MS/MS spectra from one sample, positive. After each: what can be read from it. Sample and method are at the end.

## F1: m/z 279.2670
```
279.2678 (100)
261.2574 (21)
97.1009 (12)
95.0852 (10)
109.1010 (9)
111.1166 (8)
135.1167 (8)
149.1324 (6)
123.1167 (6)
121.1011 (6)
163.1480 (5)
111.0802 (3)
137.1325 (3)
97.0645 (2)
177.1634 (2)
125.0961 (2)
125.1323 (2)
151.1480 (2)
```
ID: Composition C19H35O+; not identified further. Likely class: Fatty Acyls. RT 27.1 min.
Assigned peaks: 279.2678 = C19H35O+ (precursor); 261.2574 = C19H33+ (H2O lost); 177.1634 = C13H21+; 163.1480 = C12H19+; 151.1480 = C11H19+; 149.1324 = C11H17+; 137.1325 = C10H17+; 135.1167 = C10H15+; 125.1323 = C9H17+; 125.0961 = C8H13O+; 123.1167 = C9H15+; 121.1011 = C9H13+; 111.1166 = C8H15+; 111.0802 = C7H11O+; 109.1010 = C8H13+; 97.1009 = C7H13+; 97.0645 = C6H9O+; 95.0852 = C7H11+

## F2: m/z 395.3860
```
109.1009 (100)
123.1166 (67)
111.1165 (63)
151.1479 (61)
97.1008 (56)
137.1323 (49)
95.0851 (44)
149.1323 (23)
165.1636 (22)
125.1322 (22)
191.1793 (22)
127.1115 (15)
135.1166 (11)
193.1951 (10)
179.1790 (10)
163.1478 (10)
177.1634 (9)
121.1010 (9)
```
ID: Likely formula C26H50O2 ([M+H]+, ion C26H51O2+). RT 29.6 min.
Assigned peaks: 193.1951 = C14H25+; 191.1793 = C14H23+; 179.1790 = C13H23+; 177.1634 = C13H21+; 165.1636 = C12H21+; 163.1478 = C12H19+; 151.1479 = C11H19+; 149.1323 = C11H17+; 137.1323 = C10H17+; 135.1166 = C10H15+; 127.1115 = C8H15O+; 125.1322 = C9H17+; 123.1166 = C9H15+; 121.1010 = C9H13+; 111.1165 = C8H15+; 109.1009 = C8H13+; 97.1008 = C7H13+; 95.0851 = C7H11+

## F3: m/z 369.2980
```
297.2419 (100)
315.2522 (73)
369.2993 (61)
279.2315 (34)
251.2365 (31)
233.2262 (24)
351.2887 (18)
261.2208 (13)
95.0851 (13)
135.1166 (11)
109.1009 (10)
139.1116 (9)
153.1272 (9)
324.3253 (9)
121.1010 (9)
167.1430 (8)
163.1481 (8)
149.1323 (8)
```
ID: Composition C22H41O4+; not identified further. RT 31.5 min.
Assigned peaks: 369.2993 = C22H41O4+ (precursor); 351.2887 = C22H39O3+ (H2O lost); 315.2522 = C18H35O4+ (C4H6 lost); 297.2419 = C18H33O3+ (C4H8O lost); 279.2315 = C18H31O2+ (C4H10O2 lost); 251.2365 = C17H31O+; 233.2262 = C17H29+; 167.1430 = C11H19O+; 163.1481 = C12H19+; 153.1272 = C10H17O+; 149.1323 = C11H17+; 139.1116 = C9H15O+; 135.1166 = C10H15+; 121.1010 = C9H13+; 109.1009 = C8H13+; 95.0851 = C7H11+
Possible structures (probability): 1,6-dioxacyclotetracosane-7,24-dione, O=C1CCCCCCCCCCCCCCCCC(=O)OCCCCO1 as [M+H]+, p=25%; O=C(O)CCCCCCCCCCCCCCCCC(=O)OCCCCO as [M+H-H2O]+ (in silico), p=4%; none of these, p=71%

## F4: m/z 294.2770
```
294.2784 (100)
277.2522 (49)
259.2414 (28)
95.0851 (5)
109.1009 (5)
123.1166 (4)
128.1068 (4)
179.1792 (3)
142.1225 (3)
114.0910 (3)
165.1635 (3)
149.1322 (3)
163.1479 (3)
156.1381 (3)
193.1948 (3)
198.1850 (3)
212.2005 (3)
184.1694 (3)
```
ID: Composition C19H36NO+; not identified further. RT 23.7 min.
Assigned peaks: 294.2784 = C19H36NO+ (precursor); 277.2522 = C19H33O+ (NH3 lost); 259.2414 = C19H31+ (H2O + NH3 lost); 212.2005 = C13H26NO+ (C6H10 lost); 198.1850 = C12H24NO+ (C7H12 lost); 193.1948 = C14H25+; 184.1694 = C11H22NO+; 179.1792 = C13H23+; 165.1635 = C12H21+; 163.1479 = C12H19+; 156.1381 = C9H18NO+; 149.1322 = C11H17+; 142.1225 = C8H16NO+; 128.1068 = C7H14NO+; 123.1166 = C9H15+; 114.0910 = C6H12NO+; 109.1009 = C8H13+; 95.0851 = C7H11+

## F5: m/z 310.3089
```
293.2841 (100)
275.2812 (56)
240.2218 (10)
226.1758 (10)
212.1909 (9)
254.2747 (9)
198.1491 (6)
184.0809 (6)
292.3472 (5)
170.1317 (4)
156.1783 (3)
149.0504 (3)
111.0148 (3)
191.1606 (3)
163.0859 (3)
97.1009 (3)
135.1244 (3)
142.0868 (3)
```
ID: Composition C20H40NO+; not identified further. RT 32.8 min.
Assigned peaks: 293.2841 = C20H37O+ (NH3 lost)

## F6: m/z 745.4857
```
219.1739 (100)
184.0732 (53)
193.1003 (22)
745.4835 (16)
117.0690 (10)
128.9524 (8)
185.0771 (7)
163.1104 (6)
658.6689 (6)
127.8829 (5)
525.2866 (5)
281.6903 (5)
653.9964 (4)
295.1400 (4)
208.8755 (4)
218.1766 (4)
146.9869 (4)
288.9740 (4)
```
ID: No confident match or formula. RT 32.3 min.

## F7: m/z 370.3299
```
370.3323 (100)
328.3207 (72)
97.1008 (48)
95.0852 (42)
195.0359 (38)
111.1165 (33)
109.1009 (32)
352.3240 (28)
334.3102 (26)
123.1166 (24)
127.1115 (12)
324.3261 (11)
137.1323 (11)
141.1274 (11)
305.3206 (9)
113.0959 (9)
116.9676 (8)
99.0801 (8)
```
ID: Likely formula C22H43NO3 ([M+H]+, ion C22H44NO3+). RT 33.5 min.
Assigned peaks: 370.3323 = C22H44NO3+ (precursor); 334.3102 = C22H40NO+ (2 H2O lost); 328.3207 = C20H42NO2+ (C2H2O lost); 324.3261 = C21H42NO+ (CH2O2 lost); 141.1274 = C9H17O+; 137.1323 = C10H17+; 127.1115 = C8H15O+; 123.1166 = C9H15+; 113.0959 = C7H13O+; 111.1165 = C8H15+; 109.1009 = C8H13+; 99.0801 = C6H11O+; 97.1008 = C7H13+; 95.0852 = C7H11+
Possible structures for C22H43NO3 [M+H]+ (probability): 2-acetamidoicosanoic acid, CCCCCCCCCCCCCCCCCCC(NC(C)=O)C(=O)O, p=19%; none of these, p=81%

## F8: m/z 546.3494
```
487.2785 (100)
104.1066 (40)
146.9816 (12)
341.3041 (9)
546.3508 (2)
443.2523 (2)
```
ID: Lipid LPC 18:0 (C26H54NO7P, [M+Na]+), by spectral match. The spectrum gives chain length, not branching or attachment site. (lysophosphatidylcholine). RT 23.7 min.
Assigned peaks: 546.3508 = C26H54NNaO7P+ (precursor); 487.2785 = C23H45NaO7P+ (C3H9N lost); 443.2523 = C21H41NaO6P+; 341.3041 = C21H41O3+; 146.9816 = C2H5NaO4P+; 104.1066 = C5H14NO+

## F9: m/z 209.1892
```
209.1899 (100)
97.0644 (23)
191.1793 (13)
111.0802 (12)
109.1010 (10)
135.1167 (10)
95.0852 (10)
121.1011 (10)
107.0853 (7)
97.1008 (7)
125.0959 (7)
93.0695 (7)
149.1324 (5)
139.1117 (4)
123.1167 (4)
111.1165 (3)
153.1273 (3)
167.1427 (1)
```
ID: Likely formula C14H24O ([M+H]+, ion C14H25O+). RT 24.9 min.
Assigned peaks: 209.1899 = C14H25O+ (precursor); 191.1793 = C14H23+ (H2O lost); 167.1427 = C11H19O+ (C3H6 lost); 153.1273 = C10H17O+ (C4H8 lost); 149.1324 = C11H17+ (C3H8O lost); 139.1117 = C9H15O+ (C5H10 lost); 135.1167 = C10H15+ (C4H10O lost); 125.0959 = C8H13O+ (C6H12 lost); 123.1167 = C9H15+ (C5H10O lost); 121.1011 = C9H13+ (C5H12O lost); 111.1165 = C8H15+ (C6H10O lost); 111.0802 = C7H11O+ (C7H14 lost); 109.1010 = C8H13+; 107.0853 = C8H11+; 97.1008 = C7H13+; 97.0644 = C6H9O+; 95.0852 = C7H11+; 93.0695 = C7H9+

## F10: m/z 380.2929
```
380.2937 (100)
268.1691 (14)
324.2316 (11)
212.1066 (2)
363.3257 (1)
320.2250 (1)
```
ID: Likely formula C26H37NO ([M+H]+, ion C26H38NO+). RT 27.2 min.
Assigned peaks: 380.2937 = C26H38NO+ (precursor); 324.2316 = C22H30NO+ (C4H8 lost); 268.1691 = C18H22NO+; 212.1066 = C14H14NO+
Possible structures for C26H37NO [M+H]+ (probability): 2-phenyl-N-(2,4,6-tritert-butylphenyl)acetamide, CC(C)(C)c1cc(C(C)(C)C)c(NC(=O)Cc2ccccc2)c(C(C)(C)C)c1, p=22%; Cc1ccc(C(=O)Nc2c(C(C)(C)C)cc(C(C)(C)C)cc2C(C)(C)C)cc1 (in silico), p=4%; none of these, p=74%

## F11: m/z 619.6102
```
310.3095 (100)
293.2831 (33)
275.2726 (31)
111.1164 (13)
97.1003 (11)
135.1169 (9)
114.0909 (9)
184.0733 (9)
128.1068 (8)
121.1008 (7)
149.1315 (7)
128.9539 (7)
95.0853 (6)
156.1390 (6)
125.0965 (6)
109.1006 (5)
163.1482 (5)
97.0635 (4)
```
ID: Composition C40H79N2O2+; not identified further. RT 30.1 min.
Assigned peaks: 310.3095 = C20H40NO+; 293.2831 = C20H37O+; 275.2726 = C20H35+; 163.1482 = C12H19+; 156.1390 = C9H18NO+; 149.1315 = C11H17+; 135.1169 = C10H15+; 128.1068 = C7H14NO+; 125.0965 = C8H13O+; 121.1008 = C9H13+; 114.0909 = C6H12NO+; 111.1164 = C8H15+; 109.1006 = C8H13+; 97.1003 = C7H13+; 95.0853 = C7H11+

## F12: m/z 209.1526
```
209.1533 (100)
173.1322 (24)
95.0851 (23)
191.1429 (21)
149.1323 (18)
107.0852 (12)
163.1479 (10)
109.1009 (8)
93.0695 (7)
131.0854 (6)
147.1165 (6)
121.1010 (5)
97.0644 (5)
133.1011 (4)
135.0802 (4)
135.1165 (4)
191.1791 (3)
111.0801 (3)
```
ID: Composition C13H21O2+; not identified further. RT 26.6 min.
Assigned peaks: 209.1533 = C13H21O2+ (precursor); 191.1429 = C13H19O+ (H2O lost); 173.1322 = C13H17+ (2 H2O lost); 163.1479 = C12H19+ (CH2O2 lost); 149.1323 = C11H17+ (C2H4O2 lost); 147.1165 = C11H15+ (C2H6O2 lost); 135.1165 = C10H15+ (C3H6O2 lost); 135.0802 = C9H11O+ (C4H10O lost); 133.1011 = C10H13+ (C3H8O2 lost); 131.0854 = C10H11+ (C3H10O2 lost); 121.1010 = C9H13+ (C4H8O2 lost); 111.0801 = C7H11O+ (C6H10O lost); 109.1009 = C8H13+; 107.0852 = C8H11+; 97.0644 = C6H9O+; 95.0851 = C7H11+; 93.0695 = C7H9+

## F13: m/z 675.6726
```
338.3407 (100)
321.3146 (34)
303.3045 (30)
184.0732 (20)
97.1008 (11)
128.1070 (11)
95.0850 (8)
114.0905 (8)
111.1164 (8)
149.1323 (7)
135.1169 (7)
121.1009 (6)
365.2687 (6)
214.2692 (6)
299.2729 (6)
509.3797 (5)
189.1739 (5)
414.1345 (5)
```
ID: Composition C44H87N2O2+; not identified further. RT 37.6 min.
Assigned peaks: 338.3407 = C22H44NO+; 321.3146 = C22H41O+; 303.3045 = C22H39+; 299.2729 = C22H35+; 149.1323 = C11H17+; 135.1169 = C10H15+; 128.1070 = C7H14NO+; 121.1009 = C9H13+; 114.0905 = C6H12NO+; 111.1164 = C8H15+; 97.1008 = C7H13+; 95.0850 = C7H11+

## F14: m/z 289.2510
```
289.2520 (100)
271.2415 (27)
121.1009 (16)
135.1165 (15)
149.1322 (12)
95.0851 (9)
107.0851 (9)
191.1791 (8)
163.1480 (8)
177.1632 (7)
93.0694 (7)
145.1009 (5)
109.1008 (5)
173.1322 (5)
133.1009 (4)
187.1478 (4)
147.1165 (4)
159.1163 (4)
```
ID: Composition C20H33O+; not identified further. Likely class: Prenol lipids. RT 24.2 min.
Assigned peaks: 289.2520 = C20H33O+ (precursor); 271.2415 = C20H31+ (H2O lost); 191.1791 = C14H23+ (C6H10O lost); 187.1478 = C14H19+; 177.1632 = C13H21+; 173.1322 = C13H17+; 163.1480 = C12H19+; 159.1163 = C12H15+; 149.1322 = C11H17+; 147.1165 = C11H15+; 145.1009 = C11H13+; 135.1165 = C10H15+; 133.1009 = C10H13+; 121.1009 = C9H13+; 109.1008 = C8H13+; 107.0851 = C8H11+; 95.0851 = C7H11+; 93.0694 = C7H9+

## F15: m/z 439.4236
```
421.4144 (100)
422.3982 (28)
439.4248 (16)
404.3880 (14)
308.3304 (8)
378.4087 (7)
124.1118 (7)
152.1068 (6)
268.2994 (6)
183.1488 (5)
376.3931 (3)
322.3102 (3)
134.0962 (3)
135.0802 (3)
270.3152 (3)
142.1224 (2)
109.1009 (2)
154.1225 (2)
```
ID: Likely formula C27H54N2O2 ([M+H]+, ion C27H55N2O2+). RT 28.7 min.
Assigned peaks: 439.4248 = C27H55N2O2+ (precursor); 422.3982 = C27H52NO2+ (NH3 lost); 421.4144 = C27H53N2O+ (H2O lost); 404.3880 = C27H50NO+ (H2O + NH3 lost); 378.4087 = C26H52N+ (CH3NO2 lost); 308.3304 = C21H42N+; 268.2994 = C18H38N+; 183.1488 = C10H19N2O+; 152.1068 = C9H14NO+; 124.1118 = C8H14N+

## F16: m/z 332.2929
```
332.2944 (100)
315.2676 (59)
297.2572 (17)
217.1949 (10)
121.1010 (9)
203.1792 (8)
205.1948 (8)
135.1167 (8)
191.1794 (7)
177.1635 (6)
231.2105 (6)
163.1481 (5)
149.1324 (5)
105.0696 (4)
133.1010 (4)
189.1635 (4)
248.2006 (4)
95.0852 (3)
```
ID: Composition C22H38NO+; not identified further. Likely class: Fatty Acyls. RT 26.5 min.
Assigned peaks: 332.2944 = C22H38NO+ (precursor); 315.2676 = C22H35O+ (NH3 lost); 297.2572 = C22H33+ (H2O + NH3 lost); 248.2006 = C16H26NO+ (C6H12 lost); 231.2105 = C17H27+; 217.1949 = C16H25+; 205.1948 = C15H25+; 203.1792 = C15H23+; 191.1794 = C14H23+; 189.1635 = C14H21+; 177.1635 = C13H21+; 163.1481 = C12H19+; 149.1324 = C11H17+; 135.1167 = C10H15+; 133.1010 = C10H13+; 121.1010 = C9H13+; 105.0696 = C8H9+; 95.0852 = C7H11+

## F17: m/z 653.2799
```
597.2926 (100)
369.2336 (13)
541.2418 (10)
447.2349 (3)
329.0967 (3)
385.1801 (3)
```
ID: Formula only (level 4): C36H39F3N2O6, [M+H]+. RT 28.4 min.
Assigned peaks: 597.2926 = C34H40F3N2O4+ (C2O2 lost)

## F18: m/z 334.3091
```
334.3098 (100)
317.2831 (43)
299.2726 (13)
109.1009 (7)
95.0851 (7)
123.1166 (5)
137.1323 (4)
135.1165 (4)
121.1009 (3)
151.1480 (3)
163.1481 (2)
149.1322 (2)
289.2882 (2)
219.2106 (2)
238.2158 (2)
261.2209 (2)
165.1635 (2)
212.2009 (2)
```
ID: Composition C22H40NO+; not identified further. RT 29.1 min.
Assigned peaks: 334.3098 = C22H40NO+ (precursor); 317.2831 = C22H37O+ (NH3 lost); 299.2726 = C22H35+ (H2O + NH3 lost); 289.2882 = C21H37+ (CH3NO lost); 261.2209 = C18H29O+ (C4H11N lost); 238.2158 = C15H28NO+ (C7H12 lost); 219.2106 = C16H27+; 165.1635 = C12H21+; 163.1481 = C12H19+; 151.1480 = C11H19+; 149.1322 = C11H17+; 137.1323 = C10H17+; 135.1165 = C10H15+; 123.1166 = C9H15+; 121.1009 = C9H13+; 109.1009 = C8H13+; 95.0851 = C7H11+

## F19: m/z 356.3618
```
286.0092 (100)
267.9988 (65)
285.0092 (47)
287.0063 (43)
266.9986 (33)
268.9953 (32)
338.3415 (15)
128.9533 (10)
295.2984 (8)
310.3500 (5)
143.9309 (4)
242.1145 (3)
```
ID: Unknown. RT 30.9 min.

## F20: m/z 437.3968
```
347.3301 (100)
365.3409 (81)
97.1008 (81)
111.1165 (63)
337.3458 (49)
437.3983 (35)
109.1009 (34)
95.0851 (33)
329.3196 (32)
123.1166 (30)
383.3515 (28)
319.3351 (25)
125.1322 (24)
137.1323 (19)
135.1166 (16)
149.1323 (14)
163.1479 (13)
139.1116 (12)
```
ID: Ion formula probably C28H53O3+. RT 36.3 min.
Assigned peaks: 437.3983 = C28H53O3+ (precursor); 383.3515 = C24H47O3+ (C4H6 lost); 365.3409 = C24H45O2+ (C4H8O lost); 347.3301 = C24H43O+ (C4H10O2 lost); 337.3458 = C23H45O+; 319.3351 = C23H43+; 163.1479 = C12H19+; 149.1323 = C11H17+; 139.1116 = C9H15O+; 137.1323 = C10H17+; 135.1166 = C10H15+; 125.1322 = C9H17+; 123.1166 = C9H15+; 111.1165 = C8H15+; 109.1009 = C8H13+; 97.1008 = C7H13+; 95.0851 = C7H11+

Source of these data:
Species: Homo sapiens
Acquired on: LTQ Orbitrap Velos
Preparation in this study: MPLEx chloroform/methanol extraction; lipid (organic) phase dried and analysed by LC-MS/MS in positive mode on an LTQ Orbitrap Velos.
Run details: material: Calu-3 2B4 cells; method: lipidomics, positive mode; treatment: MERS-CoV expressing RFP infection; time: 7 hours
Title: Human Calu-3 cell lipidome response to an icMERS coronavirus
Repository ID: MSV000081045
